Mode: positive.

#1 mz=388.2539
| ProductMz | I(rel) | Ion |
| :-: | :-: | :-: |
| 114.0662 | 3 |  |
| 133.0859 | 100 | C6H13O3+ from *CCOCCOCCO |
| 177.1121 | 28 | C8H17O4+ from *CCOCCOCCOCCO |
| 283.1753 | 3 |  |
| 327.2015 | 5 | C14H31O8+ from *OCCOCCOCCOCCOCCOCCOCCO |
| 371.2276 | 19 | C16H35O9+ (NH3 lost) |
ID: Octaethylene glycol, OCCOCCOCCOCCOCCOCCOCCOCCO; C16H34O9, [M+NH4]+. No standard was run. Class: Organooxygen compounds. (p = 0.92). Elutes at 144 s.
Candidates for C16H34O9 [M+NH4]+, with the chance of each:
  0.92 Octaethylene glycol, OCCOCCOCCOCCOCCOCCOCCOCCO
  0.08 not listed

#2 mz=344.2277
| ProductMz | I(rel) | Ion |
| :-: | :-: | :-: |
| 127.0157 | 4 |  |
| 133.0859 | 100 | C6H13O3+ from *CCOCCOCCO |
| 148.9976 | 6 |  |
| 177.1120 | 25 | C8H17O4+ from *CCOCCOCCOCCO |
| 219.0387 | 5 |  |
| 221.1378 | 4 |  |
| 227.0673 | 6 |  |
| 239.1492 | 6 | C10H23O6+ from *OCCOCCOCCOCCOCCO |
| 249.0488 | 6 |  |
| 283.1753 | 8 | C12H27O7+ from *OCCOCCOCCOCCOCCOCCO |
| 301.0226 | 3 |  |
| 302.0253 | 4 |  |
| 313.0219 | 17 |  |
| 327.2013 | 34 | C14H31O8+ (NH3 lost) |
ID: heptaethylene glycol, OCCOCCOCCOCCOCCOCCOCCO; C14H30O8, [M+NH4]+. No standard was run. (p = 0.96). Elutes at 145 s.
Candidates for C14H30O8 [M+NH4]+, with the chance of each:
  0.96 heptaethylene glycol, OCCOCCOCCOCCOCCOCCOCCO
  0.04 not listed

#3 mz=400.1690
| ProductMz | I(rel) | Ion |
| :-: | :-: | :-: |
| 158.1177 | 4 | C8H16NO2+ |
| 221.1075 | 50 | C15H13N2+ (C6H13NO3S lost) |
| 247.1230 | 3 | C17H15N2+ (C4H11NO3S lost) |
| 269.0744 | 29 | C15H13N2OS+ (C6H13NO2 lost) |
| 295.0900 | 4 | C17H15N2OS+ (C4H11NO2 lost) |
| 352.2021 | 82 | C21H26N3O2+ (OS lost) |
| 400.1692 | 100 | C21H26N3O3S+ precursor |
ID: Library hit: Quetiapine Sulfoxide; C21H25N3O3S; [M+H]+; [O-][S+]1c2ccccc2N=C(N2CCN(CCOCCO)CC2)c2ccccc21. A positional isomer or stereoisomer could give the same spectrum. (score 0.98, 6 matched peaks). Elutes at 174 s.

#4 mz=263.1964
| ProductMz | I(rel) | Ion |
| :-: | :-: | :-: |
| 104.9920 | 9 |  |
| 130.0862 | 33 | C6H12NO2+ (C6H15NO2 lost) |
| 156.1382 | 12 | C9H18NO+ (C3H9NO3 lost) |
| 174.1489 | 100 | C9H20NO2+ (C3H7NO2 lost) |
| 245.1533 | 3 |  |
| 263.1964 | 31 | C12H27N2O4+ precursor |
ID: Ion C12H27N2O4+, likely [M+H]+ of C12H26N2O4; structure open. (p = 0.96). Elutes at 184 s.

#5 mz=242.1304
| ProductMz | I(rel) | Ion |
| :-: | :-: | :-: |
| 168.0574 | 100 | C9H11ClN+ (C4H10O lost) |
| 186.0680 | 41 | C9H13ClNO+ from *NC(C)C(O)c1cccc(Cl)c1 |
| 242.1332 | 22 | C13H21ClNO+ precursor |
ID: threo-Dihydrobupropion, CC(NC(C)(C)C)C(O)c1cccc(Cl)c1; C13H20ClNO, [M+H]+. No standard was run. (p = 0.97). Elutes at 201 s.
Candidates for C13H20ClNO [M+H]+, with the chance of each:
  0.97 threo-Dihydrobupropion, CC(NC(C)(C)C)C(O)c1cccc(Cl)c1
  0.03 not listed

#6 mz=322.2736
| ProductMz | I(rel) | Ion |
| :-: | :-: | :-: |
| 182.1393 | 9 |  |
| 269.2263 | 20 | C20H29+ (2 H2O + NH3 lost) |
| 287.2366 | 100 | C20H31O+ (H2O + NH3 lost) |
| 305.2474 | 51 | C20H33O2+ (NH3 lost) |
ID: Ion C20H36NO2+, likely [M+NH4]+ of C20H32O2; structure open. (p = 0.97). Elutes at 405 s.

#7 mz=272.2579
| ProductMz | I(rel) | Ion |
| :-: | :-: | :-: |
| 95.0852 | 18 | C7H11+ (C9H23NO2 lost) |
| 97.1009 | 5 | C7H13+ (C9H21NO2 lost) |
| 109.1010 | 12 | C8H13+ (C8H21NO2 lost) |
| 111.1166 | 5 | C8H15+ (C8H19NO2 lost) |
| 123.1167 | 7 | C9H15+ (C7H19NO2 lost) |
| 137.1325 | 4 |  |
| 211.2054 | 12 | C14H27O+ (C2H7NO lost) |
| 254.2477 | 32 | C16H32NO+ (H2O lost) |
| 255.2316 | 100 | C16H31O2+ (NH3 lost) |
| 272.2588 | 56 | C16H34NO2+ precursor |
ID: [M+H]+ of C16H33NO2. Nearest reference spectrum Myristoyl Ethanolamide, C(CCCCCCC)CCCCCC(=O)NCCO; the fit is partial, so an isomer is as likely. In shorthand, NAE 14:0. The spectrum does not place double bonds or branches. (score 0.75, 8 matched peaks). Elutes at 432 s.

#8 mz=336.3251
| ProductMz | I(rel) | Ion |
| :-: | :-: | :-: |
| 95.0853 | 20 | C7H11+ |
| 97.1010 | 12 | C7H13+ |
| 109.1011 | 18 | C8H13+ |
| 111.1168 | 10 | C8H15+ |
| 114.0913 | 10 | C6H12NO+ |
| 121.1011 | 11 | C9H13+ |
| 123.1168 | 14 | C9H15+ |
| 128.1071 | 9 | C7H14NO+ |
| 133.1012 | 8 | C10H13+ |
| 135.1170 | 12 | C10H15+ |
| 137.1326 | 9 | C10H17+ (C12H25NO lost) |
| 142.1226 | 8 | C8H16NO+ (C14H26 lost) |
| 147.1168 | 7 | C11H15+ (C11H27NO lost) |
| 149.1324 | 9 | C11H17+ (C11H25NO lost) |
| 151.1481 | 6 | C11H19+ (C11H23NO lost) |
| 156.1384 | 5 | C9H18NO+ (C13H24 lost) |
| 161.1325 | 9 | C12H17+ (C10H25NO lost) |
| 163.1482 | 6 | C12H19+ (C10H23NO lost) |
| 170.1539 | 6 | C10H20NO+ (C12H22 lost) |
| 175.1481 | 8 | C13H19+ (C9H23NO lost) |
| 184.1696 | 5 | C11H22NO+ (C11H20 lost) |
| 189.1640 | 6 |  |
| 205.1952 | 5 | C15H25+ (C7H17NO lost) |
| 240.2322 | 6 | C15H30NO+ (C7H12 lost) |
| 254.2482 | 5 | C16H32NO+ (C6H10 lost) |
| 301.2891 | 62 | C22H37+ (H2O + NH3 lost) |
| 319.2995 | 100 | C22H39O+ (NH3 lost) |
| 336.3261 | 89 | C22H42NO+ precursor |
ID: Ion formula C22H42NO+; adduct and structure open. (p = 0.99). Elutes at 459 s.

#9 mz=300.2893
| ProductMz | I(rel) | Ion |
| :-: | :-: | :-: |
| 95.0852 | 12 | C7H11+ |
| 109.1011 | 9 | C8H13+ (C10H25NO2 lost) |
| 123.1167 | 6 | C9H15+ (C9H23NO2 lost) |
| 239.2369 | 10 | C16H31O+ (C2H7NO lost) |
| 282.2791 | 29 | C18H36NO+ (H2O lost) |
| 283.2630 | 99 | C18H35O2+ (NH3 lost) |
| 300.2896 | 100 | C18H38NO2+ precursor |
ID: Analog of Myristoyl Ethanolamide (CCCCCCCCCCCCCC(=O)NCCO); mass difference +28.0313, +C2H4. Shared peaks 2, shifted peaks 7. Likely C18H37NO2, observed as [M+H]+. Likely change: C2H4 more (chain two carbons longer, or two methyls). The scaffold is a hypothesis. Elutes at 526 s.

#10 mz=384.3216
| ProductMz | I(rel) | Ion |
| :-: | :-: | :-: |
| 104.0706 | 12 | C4H10NO2+ |
| 128.0819 | 6 | C5H10N3O+ |
| 146.0926 | 100 | C5H12N3O2+ |
| 256.2638 | 3 |  |
| 384.3227 | 78 | C21H42N3O3+ precursor |
ID: Ion C21H42N3O3+, likely [M+H]+ of C21H41N3O3; structure open. (p = 0.91). Elutes at 593 s.
Candidates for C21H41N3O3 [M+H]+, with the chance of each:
  0.15 CCCCCCCCCCCCCCCC(=O)NC(=N)N(C)CC(=O)OC (in silico)
  0.85 not listed

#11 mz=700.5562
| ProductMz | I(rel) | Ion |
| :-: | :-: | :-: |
| 97.1008 | 7 | C7H13+ |
| 111.1166 | 5 | C8H15+ |
| 117.0908 | 12 | C6H13O2+ |
| 131.0703 | 5 | C6H11O3+ |
| 133.0858 | 100 | C6H13O3+ |
| 177.1120 | 25 | C8H17O4+ |
| 191.1430 | 8 | C13H19O+ |
| 192.1463 | 6 |  |
| 221.1383 | 3 |  |
| 501.2957 | 5 |  |
ID: Ion C36H78NO11+, likely [M+NH4]+ of C36H74O11; structure open. Class: Organooxygen compounds. (p = 0.99). Elutes at 596 s.
Candidates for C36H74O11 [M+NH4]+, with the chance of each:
  0.50 CCCCCCCCCCCCCCCCOCCOCCOCCOCCOCCOCCOCCOCCOCCOCCO
  0.50 not listed

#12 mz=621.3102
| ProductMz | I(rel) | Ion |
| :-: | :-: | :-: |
| 117.0100 | 2 |  |
| 121.1011 | 1 |  |
| 147.1169 | 3 | C11H15+ |
| 159.0804 | 5 | C11H11O+ |
| 193.0413 | 3 |  |
| 197.1325 | 1 |  |
| 213.1640 | 4 | C16H21+ |
| 215.1432 | 14 | C15H19O+ |
| 223.0519 | 16 | C11H12O3P+ |
| 231.0771 | 2 | C10H16O4P+ |
| 241.0623 | 2 | C11H14O4P+ |
| 241.1951 | 3 | C18H25+ |
| 243.1743 | 5 | C17H23O+ |
| 244.9974 | 2 | C5H11O7P2+ |
| 271.2058 | 28 | C19H27O+ |
| 279.1143 | 21 |  |
| 281.1291 | 1 |  |
| 295.1094 | 1 |  |
| 297.1251 | 2 | C15H22O4P+ |
| 321.0293 | 2 |  |
| 335.1769 | 18 |  |
| 377.0916 | 5 | C15H23O7P2+ |
| 397.0601 | 3 | C17H19O7P2+ |
| 433.1536 | 24 | C19H31O7P2+ (C14H20 lost) |
| 453.1225 | 18 | C21H27O7P2+ (C12H24 lost) |
| 509.1849 | 37 | C25H35O7P2+ (C8H16 lost) |
| 565.2468 | 6 | C29H43O7P2+ (C4H8 lost) |
| 621.3104 | 100 | C33H51O7P2+ precursor |
ID: Ion C33H51O7P2+, likely [M+H]+ of C33H50O7P2; structure open. (p = 0.96). Elutes at 800 s.
Candidates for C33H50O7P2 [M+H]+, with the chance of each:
  0.30 CC(C)(C)c1ccc(OP2OCC3(CO2)COP(=O)(Oc2ccc(C(C)(C)C)cc2C(C)(C)C)OC3)c(C(C)(C)C)c1
  0.04 CC(C)(C)c1ccc(OP2(=O)OCC3(CO2)COP(=O)(c2ccc(C(C)(C)C)cc2C(C)(C)C)OC3)c(C(C)(C)C)c1 (in silico)
  0.66 not listed

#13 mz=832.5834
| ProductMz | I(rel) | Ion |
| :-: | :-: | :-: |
| 184.0730 | 100 | C5H15NO4P+ |
| 772.6024 | 4 |  |
ID: [M+H]+ of PC 40:7, C48H82NO8P (rule-based lipid annotation). Elutes at 1099 s.

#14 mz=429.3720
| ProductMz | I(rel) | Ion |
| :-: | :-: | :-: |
| 149.0961 | 6 | C10H13O+ |
| 163.1119 | 18 | C11H15O+ |
| 165.0910 | 100 | C10H13O2+ |
| 175.1118 | 5 | C12H15O+ |
| 177.0910 | 9 | C11H13O2+ |
| 191.1067 | 11 | C12H15O2+ |
| 201.1275 | 4 |  |
| 205.1223 | 14 | C13H17O2+ |
| 219.1381 | 11 | C14H19O2+ |
| 233.1536 | 7 | C15H21O2+ (C14H28 lost) |
| 247.1693 | 4 | C16H23O2+ (C13H26 lost) |
| 261.1849 | 3 |  |
| 275.2008 | 4 | C18H27O2+ (C11H22 lost) |
| 289.2165 | 4 |  |
| 303.2319 | 5 | C20H31O2+ (C9H18 lost) |
| 317.2480 | 3 |  |
| 401.3417 | 6 | C27H45O2+ (C2H4 lost) |
| 411.3624 | 4 |  |
| 429.3728 | 55 | C29H49O2+ precursor |
ID: Ion formula C29H49O2+; adduct and structure open. (p = 0.99). Elutes at 1131 s.
Candidates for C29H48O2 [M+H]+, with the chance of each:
  0.27 Cc1c(C)c2c(c(C)c1O)C=CC(C)(CCCC(C)CCCC(C)CCCC(C)C)O2
  0.04 C=C(C)C(CCC(C)CCCC(C)C)CCC1(C)CCc2c(C)c(O)c(C)c(C)c2O1
  0.69 not listed

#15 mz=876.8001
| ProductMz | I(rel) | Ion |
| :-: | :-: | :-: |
| 577.5229 | 100 | C37H69O4+ |
| 603.5293 | 55 |  |
| 859.7726 | 13 | C55H103O6+ (NH3 lost) |
ID: [M+NH4]+ of TG 52:2, C55H102O6 (rule-based lipid annotation). Only the total of carbons and double bonds is known. Elutes at 1680 s.

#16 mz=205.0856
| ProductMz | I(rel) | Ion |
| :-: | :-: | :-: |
| 93.0693 | 33 | C7H9+ (C5H4O3 lost) |
| 107.0854 | 44 | C8H11+ (C4H2O3 lost) |
| 109.1006 | 17 |  |
| 121.1013 | 34 | C9H13+ (C3O3 lost) |
| 135.1165 | 28 |  |
| 149.1323 | 40 |  |
| 149.8919 | 10 |  |
| 158.9986 | 14 |  |
| 205.0857 | 100 | C12H13O3+ precursor |
ID: Ion formula C12H13O3+; adduct and structure open. (p = 0.97). Elutes at 1742 s.

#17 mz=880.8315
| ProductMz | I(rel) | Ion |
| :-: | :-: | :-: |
| 95.0853 | 8 | C7H11+ |
| 97.1008 | 4 | C7H13+ |
| 109.1013 | 6 | C8H13+ |
| 123.1166 | 5 | C9H15+ |
| 137.1327 | 4 |  |
| 239.2366 | 6 | C16H31O+ |
| 267.2682 | 7 | C18H35O+ |
| 579.5344 | 100 | C37H71O4+ |
| 607.5660 | 56 | C39H75O4+ |
ID: triacylglycerol; TG 52:0; C55H106O6; [M+NH4]+. Elutes at 1750 s.

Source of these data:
MS platform: LTQ Velos ETD
Run type: pooled QC
Method: LC-MS/MS lipidomics, positive mode
Dataset: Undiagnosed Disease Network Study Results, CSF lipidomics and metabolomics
